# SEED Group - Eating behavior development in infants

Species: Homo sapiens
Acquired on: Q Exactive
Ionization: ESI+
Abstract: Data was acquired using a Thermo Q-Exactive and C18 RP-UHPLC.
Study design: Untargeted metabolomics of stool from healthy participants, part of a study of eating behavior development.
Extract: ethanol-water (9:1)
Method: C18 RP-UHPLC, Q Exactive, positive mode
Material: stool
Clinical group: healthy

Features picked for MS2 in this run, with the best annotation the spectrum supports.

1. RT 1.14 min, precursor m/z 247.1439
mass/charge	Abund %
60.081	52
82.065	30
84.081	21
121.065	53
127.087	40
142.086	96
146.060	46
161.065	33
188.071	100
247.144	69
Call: Ion formula C14H19N2O2+; adduct and structure open.
Annotated peaks: 247.144 = C14H19N2O2+ precursor; 188.071 = C11H10NO2+; 146.060 = C9H8NO+; 142.086 = C7H12NO2+; 127.087 = C6H11N2O+; 121.065 = C8H9O+; 84.081 = C5H10N+; 82.065 = C5H8N+; 60.081 = C3H10N+

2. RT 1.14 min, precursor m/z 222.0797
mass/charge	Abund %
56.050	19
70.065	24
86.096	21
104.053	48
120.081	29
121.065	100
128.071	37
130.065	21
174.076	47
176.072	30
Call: Likely formula C8H15NO4S ([M+H]+, ion C8H16NO4S+). Likely class: Carboxylic acids and derivatives.
Annotated peaks: 174.076 = C7H12NO4+; 128.071 = C6H10NO2+; 121.065 = C8H9O+; 120.081 = C8H10N+; 104.053 = C4H10NS+; 86.096 = C5H12N+; 70.065 = C4H8N+; 56.050 = C3H6N+

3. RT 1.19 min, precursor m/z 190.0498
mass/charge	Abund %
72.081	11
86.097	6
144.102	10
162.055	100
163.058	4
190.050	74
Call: Likely formula C10H7NO3 ([M+H]+, ion C10H8NO3+).
Annotated peaks: 190.050 = C10H8NO3+ precursor; 162.055 = C9H8NO2+
Ranked candidates for C10H7NO3 [M+H]+: 0.30 Kynurenic acid, O=C(O)c1cc(=O)c2ccccc2[nH]1; 0.05 8-hydroxy-2-quinolinecarboxylic acid, O=C(O)c1ccc2cccc(O)c2n1; 0.65 not listed

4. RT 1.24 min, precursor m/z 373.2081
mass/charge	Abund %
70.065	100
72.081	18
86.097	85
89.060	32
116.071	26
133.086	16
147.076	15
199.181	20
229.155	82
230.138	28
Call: Likely formula C16H28N4O6 ([M+H]+, ion C16H29N4O6+). Likely class: Polypeptides.
Annotated peaks: 230.138 = C11H20NO4+; 229.155 = C11H21N2O3+; 199.181 = C11H23N2O+; 147.076 = C5H11N2O3+; 116.071 = C5H10NO2+; 89.060 = C4H9O2+; 86.097 = C5H12N+; 72.081 = C4H10N+; 70.065 = C4H8N+

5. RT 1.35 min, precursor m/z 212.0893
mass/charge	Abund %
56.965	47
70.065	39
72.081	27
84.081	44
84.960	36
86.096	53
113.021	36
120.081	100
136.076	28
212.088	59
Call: Likely formula C8H15NO4 ([M+Na]+, ion C8H15NNaO4+). Likely class: Carboxylic acids and derivatives. This ion alone may not settle the call.
Annotated peaks: 212.088 = C8H15NNaO4+ precursor; 136.076 = C8H10NO+; 120.081 = C8H10N+; 113.021 = C3H6NaO3+; 86.096 = C5H12N+; 84.081 = C5H10N+; 72.081 = C4H10N+; 70.065 = C4H8N+

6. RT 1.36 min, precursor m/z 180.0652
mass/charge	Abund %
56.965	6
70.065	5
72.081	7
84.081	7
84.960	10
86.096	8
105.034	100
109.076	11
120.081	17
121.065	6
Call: Likely formula C9H9NO3 ([M+H]+, ion C9H10NO3+).
Annotated peaks: 121.065 = C8H9O+; 105.034 = C7H5O+
Ranked candidates for C9H9NO3 [M+H]+: 0.36 Hippuric acid, O=C(O)CNC(=O)c1ccccc1; 0.07 O=C(O)CNC=C1C=CC=CC1=O; 0.57 not listed

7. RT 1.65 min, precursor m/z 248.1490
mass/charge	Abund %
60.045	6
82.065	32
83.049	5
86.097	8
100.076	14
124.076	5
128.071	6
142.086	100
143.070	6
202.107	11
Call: Likely formula C11H21NO5 ([M+H]+, ion C11H22NO5+).
Annotated peaks: 202.107 = C9H16NO4+; 143.070 = C7H11O3+; 142.086 = C7H12NO2+; 128.071 = C6H10NO2+; 124.076 = C7H10NO+; 100.076 = C5H10NO+; 86.097 = C5H12N+; 83.049 = C5H7O+; 82.065 = C5H8N+; 60.045 = C2H6NO+

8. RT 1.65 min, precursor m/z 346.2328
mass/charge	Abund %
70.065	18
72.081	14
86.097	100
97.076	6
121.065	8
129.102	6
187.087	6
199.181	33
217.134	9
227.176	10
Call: Likely formula C16H31N3O5 ([M+H]+, ion C16H32N3O5+). Likely class: Polypeptides.
Annotated peaks: 227.176 = C12H23N2O2+; 217.134 = C13H17N2O+; 199.181 = C11H23N2O+; 187.087 = C11H11N2O+; 129.102 = C6H13N2O+; 121.065 = C8H9O+; 97.076 = C5H9N2+; 86.097 = C5H12N+; 72.081 = C4H10N+; 70.065 = C4H8N+

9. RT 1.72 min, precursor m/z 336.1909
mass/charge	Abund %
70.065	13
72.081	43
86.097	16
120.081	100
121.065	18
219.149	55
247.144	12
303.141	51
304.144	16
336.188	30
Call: Likely formula C17H25N3O4 ([M+H]+, ion C17H26N3O4+).
Annotated peaks: 247.144 = C14H19N2O2+; 219.149 = C13H19N2O+; 121.065 = C8H9O+; 120.081 = C8H10N+; 86.097 = C5H12N+; 72.081 = C4H10N+; 70.065 = C4H8N+
Ranked candidates for C17H25N3O4 [M+H]+: 0.45 Phe-Val-Ala, CC(NC(=O)C(NC(=O)C(N)Cc1ccccc1)C(C)C)C(=O)O; 0.08 Phe-Ala-Val, CC(NC(=O)C(N)Cc1ccccc1)C(=O)NC(C(=O)O)C(C)C; 0.47 not listed

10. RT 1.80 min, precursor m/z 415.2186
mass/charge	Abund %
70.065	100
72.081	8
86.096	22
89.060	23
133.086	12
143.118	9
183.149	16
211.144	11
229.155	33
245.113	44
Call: Likely formula C18H30N4O7 ([M+H]+, ion C18H31N4O7+).
Annotated peaks: 245.113 = C10H17N2O5+; 229.155 = C11H21N2O3+; 211.144 = C11H19N2O2+; 183.149 = C10H19N2O+; 143.118 = C7H15N2O+; 89.060 = C4H9O2+; 86.096 = C5H12N+; 72.081 = C4H10N+; 70.065 = C4H8N+

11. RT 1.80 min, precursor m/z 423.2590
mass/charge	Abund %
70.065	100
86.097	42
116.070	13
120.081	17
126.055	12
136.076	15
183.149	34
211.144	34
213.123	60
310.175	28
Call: Likely formula C21H34N4O5 ([M+H]+, ion C21H35N4O5+). Likely class: Polypeptides.
Annotated peaks: 310.175 = C15H24N3O4+; 213.123 = C10H17N2O3+; 211.144 = C11H19N2O2+; 183.149 = C10H19N2O+; 136.076 = C8H10NO+; 126.055 = C6H8NO2+; 120.081 = C8H10N+; 116.070 = C5H10NO2+; 86.097 = C5H12N+; 70.065 = C4H8N+
Ranked candidates for C21H34N4O5 [M+H]+: 0.12 CC(C)CC(N)C(=O)N1CCCC1C(=O)N1CCCC1C(=O)N1CCCC1C(=O)O (in silico); 0.09 CCC(C)C(N)C(=O)N1CCCC1C(=O)N1CCCC1C(=O)N1CCCC1C(=O)O (in silico); 0.79 not listed

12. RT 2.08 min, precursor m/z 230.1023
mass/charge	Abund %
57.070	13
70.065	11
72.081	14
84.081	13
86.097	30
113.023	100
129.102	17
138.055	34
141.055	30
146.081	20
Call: Likely formula C10H15NO5 ([M+H]+, ion C10H16NO5+). Likely class: Carboxylic acids and derivatives.
Annotated peaks: 146.081 = C6H12NO3+; 141.055 = C7H9O3+; 138.055 = C7H8NO2+; 113.023 = C5H5O3+; 86.097 = C5H12N+; 84.081 = C5H10N+; 72.081 = C4H10N+; 70.065 = C4H8N+; 57.070 = C4H9+

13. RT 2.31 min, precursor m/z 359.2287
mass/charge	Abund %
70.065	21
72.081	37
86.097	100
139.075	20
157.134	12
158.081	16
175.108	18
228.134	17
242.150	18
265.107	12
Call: Likely formula C16H30N4O5 ([M+H]+, ion C16H31N4O5+).
Annotated peaks: 242.150 = C11H20N3O3+; 228.134 = C10H18N3O3+; 175.108 = C7H15N2O3+; 158.081 = C7H12NO3+; 157.134 = C8H17N2O+; 139.075 = C8H11O2+; 86.097 = C5H12N+; 72.081 = C4H10N+; 70.065 = C4H8N+

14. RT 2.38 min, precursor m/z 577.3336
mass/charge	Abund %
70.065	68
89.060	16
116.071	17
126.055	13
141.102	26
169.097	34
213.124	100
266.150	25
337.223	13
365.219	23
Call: Likely formula C28H44N6O7 ([M+H]+, ion C28H45N6O7+). Likely class: Polypeptides.
Annotated peaks: 365.219 = C18H29N4O4+; 266.150 = C13H20N3O3+; 213.124 = C10H17N2O3+; 169.097 = C8H13N2O2+; 141.102 = C7H13N2O+; 126.055 = C6H8NO2+; 116.071 = C5H10NO2+; 70.065 = C4H8N+
Ranked candidates for C28H44N6O7 [M+H]+: 0.19 CC(N)C(=O)N1CCCC1C(=O)N1CCCC1C(=O)NC(C(=O)N1CCCC1C(=O)N1CCCC1C(=O)O)C(C)C (in silico); 0.81 not listed

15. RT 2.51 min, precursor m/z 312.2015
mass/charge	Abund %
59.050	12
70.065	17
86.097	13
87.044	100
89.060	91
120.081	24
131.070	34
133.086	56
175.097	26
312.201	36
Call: Ion formula C13H30NO7+; adduct and structure open.
Annotated peaks: 312.201 = C13H30NO7+ precursor; 131.070 = C6H11O3+; 89.060 = C4H9O2+; 87.044 = C4H7O2+; 59.050 = C3H7O+

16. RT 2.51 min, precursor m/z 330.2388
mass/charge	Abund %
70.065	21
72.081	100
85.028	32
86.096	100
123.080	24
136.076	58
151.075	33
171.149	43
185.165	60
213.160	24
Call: Likely formula C16H31N3O4 ([M+H]+, ion C16H32N3O4+).
Annotated peaks: 213.160 = C11H21N2O2+; 185.165 = C10H21N2O+; 171.149 = C9H19N2O+; 151.075 = C9H11O2+; 136.076 = C8H10NO+; 123.080 = C8H11O+; 86.096 = C5H12N+; 85.028 = C4H5O2+; 72.081 = C4H10N+; 70.065 = C4H8N+
Ranked candidates for C16H31N3O4 [M+H]+: 0.05 Ile-Val-Val, CCC(C)C(N)C(=O)NC(C(=O)NC(C(=O)O)C(C)C)C(C)C; 0.05 Leu-Val-Val, CC(C)CC(N)C(=O)NC(C(=O)NC(C(=O)O)C(C)C)C(C)C; 0.90 not listed

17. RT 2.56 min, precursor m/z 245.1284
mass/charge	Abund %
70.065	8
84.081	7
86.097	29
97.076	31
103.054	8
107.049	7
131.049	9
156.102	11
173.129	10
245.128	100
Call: Best ion formula, uncertain: C14H17N2O2+.
Annotated peaks: 245.128 = C14H17N2O2+ precursor; 156.102 = C8H14NO2+; 131.049 = C9H7O+; 107.049 = C7H7O+; 103.054 = C8H7+; 97.076 = C5H9N2+; 86.097 = C5H12N+; 84.081 = C5H10N+; 70.065 = C4H8N+

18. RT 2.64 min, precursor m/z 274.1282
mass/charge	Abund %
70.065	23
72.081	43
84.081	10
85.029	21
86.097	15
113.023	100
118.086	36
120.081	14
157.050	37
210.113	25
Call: Likely formula C12H19NO6 ([M+H]+, ion C12H20NO6+). Likely class: Carboxylic acids and derivatives.
Annotated peaks: 210.113 = C11H16NO3+; 157.050 = C7H9O4+; 120.081 = C8H10N+; 118.086 = C5H12NO2+; 113.023 = C5H5O3+; 86.097 = C5H12N+; 85.029 = C4H5O2+; 84.081 = C5H10N+; 72.081 = C4H10N+; 70.065 = C4H8N+

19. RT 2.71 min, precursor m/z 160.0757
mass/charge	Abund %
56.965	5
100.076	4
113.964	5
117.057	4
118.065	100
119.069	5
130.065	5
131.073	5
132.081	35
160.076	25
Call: Ion formula C10H10NO+; adduct and structure open. Likely class: Indoles and derivatives. Possibly formed in the source.
Annotated peaks: 160.076 = C10H10NO+ precursor; 132.081 = C9H10N+; 130.065 = C9H8N+; 118.065 = C8H8N+

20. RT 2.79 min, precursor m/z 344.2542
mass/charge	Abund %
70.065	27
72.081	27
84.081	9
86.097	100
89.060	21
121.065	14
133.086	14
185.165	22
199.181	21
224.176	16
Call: Likely formula C17H33N3O4 ([M+H]+, ion C17H34N3O4+).
Annotated peaks: 224.176 = C12H22N3O+; 199.181 = C11H23N2O+; 185.165 = C10H21N2O+; 121.065 = C8H9O+; 86.097 = C5H12N+; 84.081 = C5H10N+; 72.081 = C4H10N+; 70.065 = C4H8N+

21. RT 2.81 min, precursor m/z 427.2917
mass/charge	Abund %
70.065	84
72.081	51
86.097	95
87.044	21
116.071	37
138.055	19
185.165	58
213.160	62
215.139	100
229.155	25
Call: Likely formula C21H38N4O5 ([M+H]+, ion C21H39N4O5+). Likely class: Polypeptides.
Annotated peaks: 229.155 = C11H21N2O3+; 215.139 = C10H19N2O3+; 213.160 = C11H21N2O2+; 185.165 = C10H21N2O+; 138.055 = C7H8NO2+; 116.071 = C5H10NO2+; 87.044 = C4H7O2+; 86.097 = C5H12N+; 72.081 = C4H10N+; 70.065 = C4H8N+
Ranked candidates for C21H38N4O5 [M+H]+: 0.15 CC(C)CC(NC(=O)C(N)C(C)C)C(=O)N1CCCC1C(=O)NC(C(=O)O)C(C)C; 0.07 CCC(C)C(NC(=O)C(N)C(C)C)C(=O)N1CCCC1C(=O)NC(C(=O)O)C(C)C (in silico); 0.78 not listed

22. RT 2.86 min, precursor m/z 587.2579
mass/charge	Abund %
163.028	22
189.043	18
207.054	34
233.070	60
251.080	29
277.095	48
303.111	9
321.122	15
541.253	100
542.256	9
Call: Not annotated.

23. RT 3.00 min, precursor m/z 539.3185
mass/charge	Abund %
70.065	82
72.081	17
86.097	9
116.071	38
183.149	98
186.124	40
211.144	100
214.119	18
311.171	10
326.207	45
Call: Likely formula C25H42N6O7 ([M+H]+, ion C25H43N6O7+). Likely class: Polypeptides.
Annotated peaks: 326.207 = C16H28N3O4+; 311.171 = C14H23N4O4+; 214.119 = C9H16N3O3+; 211.144 = C11H19N2O2+; 186.124 = C8H16N3O2+; 183.149 = C10H19N2O+; 116.071 = C5H10NO2+; 86.097 = C5H12N+; 72.081 = C4H10N+; 70.065 = C4H8N+
Ranked candidates for C25H42N6O7 [M+H]+: 0.08 CCC(C)C(NC(=O)C1CCCN1C(=O)C(NC(=O)C(N)CC(N)=O)C(C)C)C(=O)N1CCCC1C(=O)O (in silico); 0.05 CC(C)CC(NC(=O)C1CCCN1C(=O)C(NC(=O)C(N)CC(N)=O)C(C)C)C(=O)N1CCCC1C(=O)O (in silico); 0.87 not listed

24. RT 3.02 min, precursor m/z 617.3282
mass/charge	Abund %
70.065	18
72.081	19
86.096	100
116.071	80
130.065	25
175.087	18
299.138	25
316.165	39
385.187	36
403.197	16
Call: Likely formula C30H44N6O8 ([M+H]+, ion C30H45N6O8+). Likely class: Carboxylic acids and derivatives.
Annotated peaks: 403.197 = C20H27N4O5+; 316.165 = C17H22N3O3+; 175.087 = C10H11N2O+; 130.065 = C9H8N+; 116.071 = C5H10NO2+; 86.096 = C5H12N+; 72.081 = C4H10N+; 70.065 = C4H8N+

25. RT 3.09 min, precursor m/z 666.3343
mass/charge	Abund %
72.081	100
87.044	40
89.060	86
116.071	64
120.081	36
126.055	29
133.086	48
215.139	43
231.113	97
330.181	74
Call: Likely formula C31H47N5O11 ([M+H]+, ion C31H48N5O11+). Likely class: Carboxylic acids and derivatives.
Annotated peaks: 330.181 = C18H24N3O3+; 231.113 = C13H15N2O2+; 215.139 = C10H19N2O3+; 126.055 = C6H8NO2+; 120.081 = C8H10N+; 116.071 = C5H10NO2+; 89.060 = C4H9O2+; 87.044 = C4H7O2+; 72.081 = C4H10N+
Ranked candidates for C31H47N5O11 [M+H]+: 0.22 CC(=O)NC1C(OC(C)C(NC(=O)C(N)Cc2ccccc2)C(=O)NC(C(=O)N2CCCC2C(=O)O)C(C)C)OC(CO)C(O)C1O (in silico); 0.78 not listed

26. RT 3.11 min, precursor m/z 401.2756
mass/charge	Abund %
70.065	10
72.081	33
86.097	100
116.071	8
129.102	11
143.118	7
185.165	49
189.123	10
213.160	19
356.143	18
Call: Likely formula C19H36N4O5 ([M+H]+, ion C19H37N4O5+). Likely class: Polypeptides.
Annotated peaks: 213.160 = C11H21N2O2+; 189.123 = C8H17N2O3+; 185.165 = C10H21N2O+; 143.118 = C7H15N2O+; 129.102 = C6H13N2O+; 116.071 = C5H10NO2+; 86.097 = C5H12N+; 72.081 = C4H10N+; 70.065 = C4H8N+

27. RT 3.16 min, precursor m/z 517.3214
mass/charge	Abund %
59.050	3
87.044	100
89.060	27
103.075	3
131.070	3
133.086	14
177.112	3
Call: Ion formula C23H49O12+; adduct and structure open. Likely class: Organooxygen compounds.
Annotated peaks: 89.060 = C4H9O2+; 87.044 = C4H7O2+

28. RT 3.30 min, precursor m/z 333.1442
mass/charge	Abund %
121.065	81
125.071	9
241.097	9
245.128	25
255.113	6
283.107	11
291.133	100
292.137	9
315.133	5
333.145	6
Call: Likely formula C17H20N2O5 ([M+H]+, ion C17H21N2O5+).
Annotated peaks: 333.145 = C17H21N2O5+ precursor; 315.133 = C17H19N2O4+; 291.133 = C15H19N2O4+; 283.107 = C16H15N2O3+; 255.113 = C15H15N2O2+; 245.128 = C14H17N2O2+; 241.097 = C14H13N2O2+; 125.071 = C6H9N2O+; 121.065 = C8H9O+

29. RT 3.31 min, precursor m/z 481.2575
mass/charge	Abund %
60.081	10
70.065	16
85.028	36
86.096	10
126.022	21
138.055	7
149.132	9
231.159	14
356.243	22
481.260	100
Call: Likely formula C21H40N2O8S ([M+H]+, ion C21H41N2O8S+). Likely class: Fatty Acyls.
Annotated peaks: 481.260 = C21H41N2O8S+ precursor; 356.243 = C19H34NO5+; 231.159 = C12H23O4+; 149.132 = C11H17+; 138.055 = C7H8NO2+; 126.022 = C2H8NO3S+; 86.096 = C5H12N+; 85.028 = C4H5O2+; 70.065 = C4H8N+; 60.081 = C3H10N+
Ranked candidates for C21H40N2O8S [M+H]+: 0.22 C[N+](C)(C)CC(CC(=O)[O-])OC(=O)CCCCCCCCCCC(=O)NCCS(=O)(=O)O (in silico); 0.78 not listed

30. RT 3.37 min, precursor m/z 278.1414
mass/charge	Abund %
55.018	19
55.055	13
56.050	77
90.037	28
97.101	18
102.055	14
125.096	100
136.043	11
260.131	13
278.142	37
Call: Likely formula C12H23NO4S ([M+H]+, ion C12H24NO4S+). Likely class: Carboxylic acids and derivatives.
Annotated peaks: 278.142 = C12H24NO4S+ precursor; 260.131 = C12H22NO3S+; 136.043 = C4H10NO2S+; 125.096 = C8H13O+; 102.055 = C4H8NO2+; 97.101 = C7H13+; 90.037 = C3H8NS+; 56.050 = C3H6N+; 55.055 = C4H7+; 55.018 = C3H3O+
Ranked candidates for C12H23NO4S [M+H]+: 0.09 NC(CCSCCCCCCCC(=O)O)C(=O)O (in silico); 0.03 CCCCCC(CC(=O)O)SCCC(N)C(=O)O (in silico); 0.88 not listed

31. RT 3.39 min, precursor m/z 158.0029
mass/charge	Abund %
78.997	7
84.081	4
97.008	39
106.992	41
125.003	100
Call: Not annotated.

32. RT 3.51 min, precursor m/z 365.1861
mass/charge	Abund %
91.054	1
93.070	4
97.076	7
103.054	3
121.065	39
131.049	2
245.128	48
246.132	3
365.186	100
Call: Formula C22H24N2O3 ([M+H]+), rings plus double bonds: 12. No structure assigned.
Annotated peaks: 365.186 = C22H25N2O3+ precursor; 245.128 = C14H17N2O2+; 121.065 = C8H9O+; 103.054 = C8H7+; 97.076 = C5H9N2+; 93.070 = C7H9+

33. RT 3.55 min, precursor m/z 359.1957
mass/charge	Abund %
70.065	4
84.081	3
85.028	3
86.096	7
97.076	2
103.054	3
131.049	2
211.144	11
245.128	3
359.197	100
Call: Best ion formula, uncertain: C20H27N2O4+.
Annotated peaks: 359.197 = C20H27N2O4+ precursor; 245.128 = C14H17N2O2+; 211.144 = C11H19N2O2+; 131.049 = C9H7O+; 103.054 = C8H7+; 97.076 = C5H9N2+; 86.096 = C5H12N+; 85.028 = C4H5O2+; 84.081 = C5H10N+; 70.065 = C4H8N+

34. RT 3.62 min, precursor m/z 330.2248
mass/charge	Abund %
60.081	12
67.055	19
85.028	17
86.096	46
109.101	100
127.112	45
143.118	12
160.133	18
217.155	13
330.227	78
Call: Ion formula C15H33NNaO5+; adduct and structure open. This ion alone may not settle the call.
Annotated peaks: 330.227 = C15H33NNaO5+ precursor; 160.133 = C8H18NO2+; 127.112 = C8H15O+; 109.101 = C8H13+; 86.096 = C5H12N+; 85.028 = C4H5O2+; 67.055 = C5H7+; 60.081 = C3H10N+

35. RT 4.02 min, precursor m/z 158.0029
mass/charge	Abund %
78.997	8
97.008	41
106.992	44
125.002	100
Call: Unknown.

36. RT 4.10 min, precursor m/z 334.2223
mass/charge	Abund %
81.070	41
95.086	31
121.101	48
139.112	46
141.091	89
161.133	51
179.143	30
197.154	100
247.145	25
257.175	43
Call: Likely formula C16H28O6 ([M+NH4]+, ion C16H32NO6+).
Annotated peaks: 257.175 = C14H25O4+; 197.154 = C12H21O2+; 179.143 = C12H19O+; 161.133 = C12H17+; 141.091 = C8H13O2+; 139.112 = C9H15O+; 121.101 = C9H13+; 95.086 = C7H11+; 81.070 = C6H9+

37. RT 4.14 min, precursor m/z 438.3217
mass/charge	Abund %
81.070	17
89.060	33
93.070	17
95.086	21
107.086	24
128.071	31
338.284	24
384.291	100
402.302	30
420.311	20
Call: Likely formula C25H43NO5 ([M+H]+, ion C25H44NO5+). Likely class: Steroids and steroid derivatives.
Annotated peaks: 420.311 = C25H42NO4+; 402.302 = C25H40NO3+; 384.291 = C25H38NO2+; 338.284 = C24H36N+; 128.071 = C6H10NO2+; 107.086 = C8H11+; 95.086 = C7H11+; 93.070 = C7H9+; 81.070 = C6H9+
Ranked candidates for C25H43NO5 [M+H]+: 0.10 CC(CCC(N)C(=O)O)C1CCC2C3C(O)CC4CC(O)CCC4(C)C3CC(O)C12C (in silico); 0.06 CC(CC(N)C(=O)O)C1CCC2C3C(CC(O)C12C)C1(C)CCC(O)CC1CC3(C)O (in silico); 0.84 not listed

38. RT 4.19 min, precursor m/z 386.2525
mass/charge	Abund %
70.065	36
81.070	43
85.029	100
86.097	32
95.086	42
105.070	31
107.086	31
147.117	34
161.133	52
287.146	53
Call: Level 3: CAR 13:2;O2 | C20H35NO6 | [M+H]+.
Annotated peaks: 161.133 = C12H17+; 147.117 = C11H15+; 107.086 = C8H11+; 105.070 = C8H9+; 95.086 = C7H11+; 86.097 = C5H12N+; 85.029 = C4H5O2+; 81.070 = C6H9+; 70.065 = C4H8N+
